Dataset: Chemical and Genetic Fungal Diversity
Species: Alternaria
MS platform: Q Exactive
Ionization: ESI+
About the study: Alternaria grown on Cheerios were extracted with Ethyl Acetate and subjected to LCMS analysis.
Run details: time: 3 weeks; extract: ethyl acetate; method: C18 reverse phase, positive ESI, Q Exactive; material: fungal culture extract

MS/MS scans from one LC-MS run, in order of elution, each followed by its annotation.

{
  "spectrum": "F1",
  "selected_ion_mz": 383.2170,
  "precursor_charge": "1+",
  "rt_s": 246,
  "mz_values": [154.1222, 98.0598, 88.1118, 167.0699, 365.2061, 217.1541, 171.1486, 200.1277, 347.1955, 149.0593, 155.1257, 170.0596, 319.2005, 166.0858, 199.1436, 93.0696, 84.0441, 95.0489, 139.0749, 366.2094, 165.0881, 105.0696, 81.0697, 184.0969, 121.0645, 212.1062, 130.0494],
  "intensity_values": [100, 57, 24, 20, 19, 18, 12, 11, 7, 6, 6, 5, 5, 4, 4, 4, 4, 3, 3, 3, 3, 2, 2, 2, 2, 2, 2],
  "ann": ["C9H16NO+", "C5H8NO+", "C5H14N+", "C9H11O3+", "C19H29N2O5+", "C10H21N2O3+", "C9H19N2O+", "C10H18NO3+", "C19H27N2O4+", "C9H9O2+", "", "C11H8NO+", "C18H27N2O3+", "C9H12NO2+", "C10H19N2O2+", "C7H9+", "C4H6NO+", "", "", "", "", "", "", "", "", "", ""]
}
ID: Ion C19H31N2O6+, likely [M+H]+ of C19H30N2O6; structure open. (p = 0.77)

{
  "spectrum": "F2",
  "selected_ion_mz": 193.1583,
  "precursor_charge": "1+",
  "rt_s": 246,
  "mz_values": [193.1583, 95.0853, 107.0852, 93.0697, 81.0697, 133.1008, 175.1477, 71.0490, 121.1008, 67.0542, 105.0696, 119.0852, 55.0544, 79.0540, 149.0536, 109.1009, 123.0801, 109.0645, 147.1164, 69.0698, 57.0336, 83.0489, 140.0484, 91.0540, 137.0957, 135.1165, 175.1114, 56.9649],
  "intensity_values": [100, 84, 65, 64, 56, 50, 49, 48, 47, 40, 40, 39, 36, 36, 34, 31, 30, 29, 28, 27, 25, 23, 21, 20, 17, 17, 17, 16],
  "ann": ["C13H21O+ precursor", "C7H11+", "C8H11+", "C7H9+", "C6H9+", "C10H13+", "C13H19+", "C4H7O+", "", "C5H7+", "C8H9+", "C9H11+", "C4H7+", "C6H7+", "", "C8H13+", "C8H11O+", "C7H9O+", "C11H15+", "C5H9+", "C3H5O+", "C5H7O+", "", "C7H7+", "C9H13O+", "C10H15+", "", ""]
}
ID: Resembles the [M+H]+ spectrum of b-Caryophyllene oxide (C=C1CCC2OC2(C)CCC2C1CC2(C)C, m/z 221.1900); the precursor differs by -C2H4. That gives C13H20O ([M+H]+). The formula is firmer than the structure.

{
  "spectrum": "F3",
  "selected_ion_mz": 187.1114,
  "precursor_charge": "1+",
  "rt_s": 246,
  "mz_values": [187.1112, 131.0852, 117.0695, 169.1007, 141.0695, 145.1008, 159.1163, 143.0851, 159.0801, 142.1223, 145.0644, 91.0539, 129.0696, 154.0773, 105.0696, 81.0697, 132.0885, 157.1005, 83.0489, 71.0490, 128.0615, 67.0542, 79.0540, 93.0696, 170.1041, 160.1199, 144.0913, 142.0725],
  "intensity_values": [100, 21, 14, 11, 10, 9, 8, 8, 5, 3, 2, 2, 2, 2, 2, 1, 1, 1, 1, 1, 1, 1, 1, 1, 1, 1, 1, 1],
  "ann": ["C13H15O+ precursor", "C10H11+", "C9H9+", "C13H13+", "C11H9+", "C11H13+", "C12H15+", "C11H11+", "C11H11O+", "", "C10H9O+", "C7H7+", "C10H9+", "", "C8H9+", "C6H9+", "", "C12H13+", "C5H7O+", "C4H7O+", "", "", "", "", "", "", "", ""]
}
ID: The ion is C13H15O+. (p = 0.99)

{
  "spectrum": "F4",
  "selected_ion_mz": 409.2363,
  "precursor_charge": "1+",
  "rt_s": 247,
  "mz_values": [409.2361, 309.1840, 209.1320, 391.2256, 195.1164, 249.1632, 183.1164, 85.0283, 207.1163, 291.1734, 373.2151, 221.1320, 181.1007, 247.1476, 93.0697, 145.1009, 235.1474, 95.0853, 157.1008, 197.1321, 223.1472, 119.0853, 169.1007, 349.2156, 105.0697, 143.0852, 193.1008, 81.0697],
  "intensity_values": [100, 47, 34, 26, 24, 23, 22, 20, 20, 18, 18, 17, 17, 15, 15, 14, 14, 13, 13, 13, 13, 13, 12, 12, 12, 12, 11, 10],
  "ann": ["C26H33O4+ precursor", "C21H25O2+", "C16H17+", "C26H31O3+", "C15H15+", "C19H21+", "C14H15+", "C4H5O2+", "C16H15+", "C21H23O+", "C26H29O2+", "C17H17+", "C14H13+", "C19H19+", "C7H9+", "C11H13+", "C18H19+", "C7H11+", "C12H13+", "C15H17+", "C17H19+", "C9H11+", "C13H13+", "C24H29O2+", "C8H9+", "C11H11+", "C15H13+", "C6H9+"]
}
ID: The ion is C26H33O4+. (p = 0.97)

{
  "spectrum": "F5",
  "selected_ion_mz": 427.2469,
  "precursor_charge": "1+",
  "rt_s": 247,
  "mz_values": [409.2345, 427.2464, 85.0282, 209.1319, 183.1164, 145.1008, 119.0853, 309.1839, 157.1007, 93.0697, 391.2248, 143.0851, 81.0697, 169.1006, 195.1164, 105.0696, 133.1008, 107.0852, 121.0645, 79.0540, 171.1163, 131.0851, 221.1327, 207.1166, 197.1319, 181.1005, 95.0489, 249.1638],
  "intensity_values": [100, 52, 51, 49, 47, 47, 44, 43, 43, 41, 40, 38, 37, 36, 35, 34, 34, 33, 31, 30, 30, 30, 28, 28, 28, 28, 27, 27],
  "ann": ["C26H33O4+", "C26H35O5+ precursor", "C4H5O2+", "C16H17+", "C14H15+", "C11H13+", "C9H11+", "C21H25O2+", "C12H13+", "C7H9+", "C26H31O3+", "C11H11+", "C6H9+", "C13H13+", "C15H15+", "C8H9+", "C10H13+", "C8H11+", "C8H9O+", "C6H7+", "C13H15+", "C10H11+", "C17H17+", "C16H15+", "C15H17+", "C14H13+", "C6H7O+", "C19H21+"]
}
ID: The ion is C26H35O5+. (p = 1.00)

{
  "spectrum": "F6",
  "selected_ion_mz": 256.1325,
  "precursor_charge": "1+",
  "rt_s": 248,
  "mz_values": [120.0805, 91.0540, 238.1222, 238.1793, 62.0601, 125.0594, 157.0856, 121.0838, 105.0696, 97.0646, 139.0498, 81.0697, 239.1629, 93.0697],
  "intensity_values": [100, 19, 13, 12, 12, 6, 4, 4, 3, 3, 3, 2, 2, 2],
  "ann": ["C8H10N+", "C7H7+", "C16H16NO+", "", "C2H8NO+", "C7H9O2+", "", "", "", "", "", "", "", ""]
}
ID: Ion C16H18NO2+, likely [M+H]+ of C16H17NO2; structure open. (p = 0.97)

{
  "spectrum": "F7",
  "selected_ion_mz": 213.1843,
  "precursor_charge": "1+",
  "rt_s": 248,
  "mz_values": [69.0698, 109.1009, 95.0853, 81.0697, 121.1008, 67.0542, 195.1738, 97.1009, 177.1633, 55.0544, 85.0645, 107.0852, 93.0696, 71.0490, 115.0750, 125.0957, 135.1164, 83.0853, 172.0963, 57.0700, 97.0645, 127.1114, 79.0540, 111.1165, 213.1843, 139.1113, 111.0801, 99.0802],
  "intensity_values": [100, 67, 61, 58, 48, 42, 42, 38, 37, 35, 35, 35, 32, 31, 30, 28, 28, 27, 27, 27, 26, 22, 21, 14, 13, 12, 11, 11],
  "ann": ["C5H9+", "C8H13+", "C7H11+", "C6H9+", "", "C5H7+", "C13H23O+", "C7H13+", "C13H21+", "C4H7+", "C5H9O+", "C8H11+", "C7H9+", "C4H7O+", "C6H11O2+", "C8H13O+", "C10H15+", "C6H11+", "", "C4H9+", "C6H9O+", "C8H15O+", "C6H7+", "C8H15+", "C13H25O2+ precursor", "C9H15O+", "C7H11O+", "C6H11O+"]
}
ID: The ion is C13H25O2+. (p = 1.00)

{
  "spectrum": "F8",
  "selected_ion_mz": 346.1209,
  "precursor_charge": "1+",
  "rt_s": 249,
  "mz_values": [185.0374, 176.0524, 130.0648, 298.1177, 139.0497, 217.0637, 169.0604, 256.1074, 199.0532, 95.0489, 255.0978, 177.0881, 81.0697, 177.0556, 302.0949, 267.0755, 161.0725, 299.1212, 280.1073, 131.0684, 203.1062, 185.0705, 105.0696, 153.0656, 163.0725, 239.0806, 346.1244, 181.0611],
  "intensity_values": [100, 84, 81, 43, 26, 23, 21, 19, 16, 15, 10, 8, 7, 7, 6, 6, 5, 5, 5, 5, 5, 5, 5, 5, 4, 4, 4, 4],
  "ann": ["", "C10H10NS+", "C9H8N+", "C16H16N3O3+", "C6H7N2O2+", "", "C7H9N2O3+", "C14H14N3O2+", "", "C6H7O+", "", "", "C6H9+", "", "C15H16N3O2S+", "C15H11N2O3+", "", "", "C16H14N3O2+", "", "C13H15O2+", "C11H9N2O+", "C8H9+", "C7H9N2O2+", "", "C14H11N2O2+", "C17H20N3O3S+ precursor", "C8H9N2O3+"]
}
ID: Ion C17H20N3O3S+, likely [M+H]+ of C17H19N3O3S; structure open. (p = 0.99)
